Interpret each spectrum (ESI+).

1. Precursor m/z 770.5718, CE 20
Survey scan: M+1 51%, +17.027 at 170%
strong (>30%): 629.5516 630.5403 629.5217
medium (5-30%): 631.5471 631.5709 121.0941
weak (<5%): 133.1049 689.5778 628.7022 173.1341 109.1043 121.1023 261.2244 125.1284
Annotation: Level 3: PE 38:3 | C43H80NO8P | [M+H]+. Retention 4.8 min.
Peaks: 629.5516 = C41H73O4+; 631.5709 = C41H75O4+

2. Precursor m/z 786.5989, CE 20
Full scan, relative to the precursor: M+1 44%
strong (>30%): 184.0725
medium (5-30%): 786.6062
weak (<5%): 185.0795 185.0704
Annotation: The ion is C44H85NO8P+. Likely class: Glycerophospholipids. Retention 4.8 min.
Peaks: 184.0725 = C5H15NO4P+; 786.6062 = precursor

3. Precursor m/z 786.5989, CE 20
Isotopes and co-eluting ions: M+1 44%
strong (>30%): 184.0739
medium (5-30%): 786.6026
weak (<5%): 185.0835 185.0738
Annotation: The ion is C44H85NO8P+. Likely class: Glycerophospholipids. Retention 4.8 min.

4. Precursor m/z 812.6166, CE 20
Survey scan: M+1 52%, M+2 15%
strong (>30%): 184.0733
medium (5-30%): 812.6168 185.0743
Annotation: Lipid PC 38:3 (C46H86NO8P, [M+H]+); chains and positions are not fixed. Retention 4.8 min.
Peaks: 184.0733 = C5H15NO4P+; 812.6168 = precursor

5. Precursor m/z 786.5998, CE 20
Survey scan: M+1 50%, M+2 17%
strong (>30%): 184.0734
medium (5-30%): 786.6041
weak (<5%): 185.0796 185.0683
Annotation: Fragments are those of a phosphatidylcholine. Mass fits PC 36:2, C44H84NO8P, as [M+H]+. Sum composition; the individual chains are not resolved. Retention 4.8 min.
Peaks: 184.0734 = C5H15NO4P+; 786.6041 = precursor

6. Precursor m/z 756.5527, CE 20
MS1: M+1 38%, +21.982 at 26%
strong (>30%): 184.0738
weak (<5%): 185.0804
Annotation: C42H79NO8P+; most likely C42H78NO8P as [M+H]+. No structure assigned. Likely class: Glycerophospholipids. Retention 4.9 min.

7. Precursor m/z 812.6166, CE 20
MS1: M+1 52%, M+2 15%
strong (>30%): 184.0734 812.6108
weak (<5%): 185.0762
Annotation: PC 38:3, C46H86NO8P, [M+H]+; phosphatidylcholine by its class-specific fragments. Retention 4.9 min.
Peaks: 184.0734 = C5H15NO4P+; 812.6108 = precursor

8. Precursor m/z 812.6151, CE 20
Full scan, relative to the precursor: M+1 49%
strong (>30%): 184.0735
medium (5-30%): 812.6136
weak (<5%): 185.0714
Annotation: Fragments are those of a phosphatidylcholine. Mass fits PC 38:3, C46H86NO8P, as [M+H]+. Retention 4.9 min.
Peaks: 184.0735 = C5H15NO4P+; 812.6136 = precursor

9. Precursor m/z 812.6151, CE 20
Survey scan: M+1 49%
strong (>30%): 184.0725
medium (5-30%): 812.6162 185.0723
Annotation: Fragments are those of a phosphatidylcholine. Mass fits PC 38:3, C46H86NO8P, as [M+H]+. Only the total of carbons and double bonds is known. Retention 4.9 min.
Peaks: 184.0725 = C5H15NO4P+; 812.6162 = precursor

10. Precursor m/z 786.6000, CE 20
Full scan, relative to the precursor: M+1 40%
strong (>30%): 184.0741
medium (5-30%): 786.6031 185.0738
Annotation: The ion is C44H85NO8P+. Likely class: Glycerophospholipids. Retention 4.9 min.

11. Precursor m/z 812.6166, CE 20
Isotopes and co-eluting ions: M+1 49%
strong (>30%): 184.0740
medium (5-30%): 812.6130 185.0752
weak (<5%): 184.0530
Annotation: [M+H]+ of PC 38:3, C46H86NO8P (rule-based lipid annotation). Retention 4.9 min.

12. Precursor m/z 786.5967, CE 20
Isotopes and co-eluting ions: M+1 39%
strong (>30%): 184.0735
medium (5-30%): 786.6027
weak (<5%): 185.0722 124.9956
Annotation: Lipid: PC 36:2 (C44H84NO8P, [M+H]+). Retention 4.9 min.
Peaks: 184.0735 = C5H15NO4P+; 786.6027 = precursor

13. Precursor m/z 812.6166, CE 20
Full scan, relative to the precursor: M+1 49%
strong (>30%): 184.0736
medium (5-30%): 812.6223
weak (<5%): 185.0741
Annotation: [M+H]+ of PC 38:3, C46H86NO8P (rule-based lipid annotation). Retention 4.9 min.

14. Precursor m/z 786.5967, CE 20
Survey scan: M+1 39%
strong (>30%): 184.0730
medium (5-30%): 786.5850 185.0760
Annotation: [M+H]+ of PC 36:2, C44H84NO8P (rule-based lipid annotation). Only the total of carbons and double bonds is known. Retention 4.9 min.
Peaks: 184.0730 = C5H15NO4P+

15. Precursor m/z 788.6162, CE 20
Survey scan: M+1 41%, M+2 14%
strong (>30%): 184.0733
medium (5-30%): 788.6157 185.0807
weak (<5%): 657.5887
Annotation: Lipid: PC 36:1 (C44H86NO8P, [M+H]+). Only the total of carbons and double bonds is known. Retention 4.9 min.
Peaks: 184.0733 = C5H15NO4P+; 185.0807 = C9H13O4+; 788.6157 = precursor

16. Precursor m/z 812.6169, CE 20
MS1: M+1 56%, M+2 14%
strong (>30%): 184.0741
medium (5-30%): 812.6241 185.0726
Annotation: Lipid: PC 38:3 (C46H86NO8P, [M+H]+). Retention 4.9 min.

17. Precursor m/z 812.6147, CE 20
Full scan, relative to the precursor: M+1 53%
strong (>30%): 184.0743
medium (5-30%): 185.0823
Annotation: C46H87NO8P+; most likely C46H86NO8P as [M+H]+. No structure assigned. Likely class: Glycerophospholipids. Retention 4.9 min.
Peaks: 185.0823 = C9H13O4+

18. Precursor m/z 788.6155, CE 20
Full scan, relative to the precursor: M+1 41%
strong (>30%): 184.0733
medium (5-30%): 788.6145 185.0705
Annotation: Level 3: PC 36:1 | C44H86NO8P | [M+H]+. Retention 5.0 min.
Peaks: 184.0733 = C5H15NO4P+; 788.6145 = precursor

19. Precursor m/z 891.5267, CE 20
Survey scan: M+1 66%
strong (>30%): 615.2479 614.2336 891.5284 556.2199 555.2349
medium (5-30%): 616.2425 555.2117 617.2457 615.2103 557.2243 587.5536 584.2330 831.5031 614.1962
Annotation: Unassigned. Retention 5.0 min.

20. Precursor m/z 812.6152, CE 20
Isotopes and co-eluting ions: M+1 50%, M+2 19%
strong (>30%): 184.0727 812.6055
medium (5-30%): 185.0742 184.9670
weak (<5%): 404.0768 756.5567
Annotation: PC 38:3, C46H86NO8P, [M+H]+; phosphatidylcholine by its class-specific fragments. Retention 5.0 min.
Peaks: 184.0727 = C5H15NO4P+

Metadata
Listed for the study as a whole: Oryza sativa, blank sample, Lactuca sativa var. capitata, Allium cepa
Acquired on: Waters Xevo G2 Q-Tof
Run details: tissue: leaf, stem; cultivar: Tsurunashiyakko; organism: Cucurbita maxima
Title: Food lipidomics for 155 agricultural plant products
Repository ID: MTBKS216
